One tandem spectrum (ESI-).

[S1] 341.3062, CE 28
(267.269;4) (C18H35O- loss of C3H6O2)
(295.300;41) (C20H39O- loss of CH2O2)
(296.304;8)
(341.306;100) (C21H41O3- precursor)
Result: The ion is C21H41O3-. Likely class: Fatty Acyls. (p = 0.96).
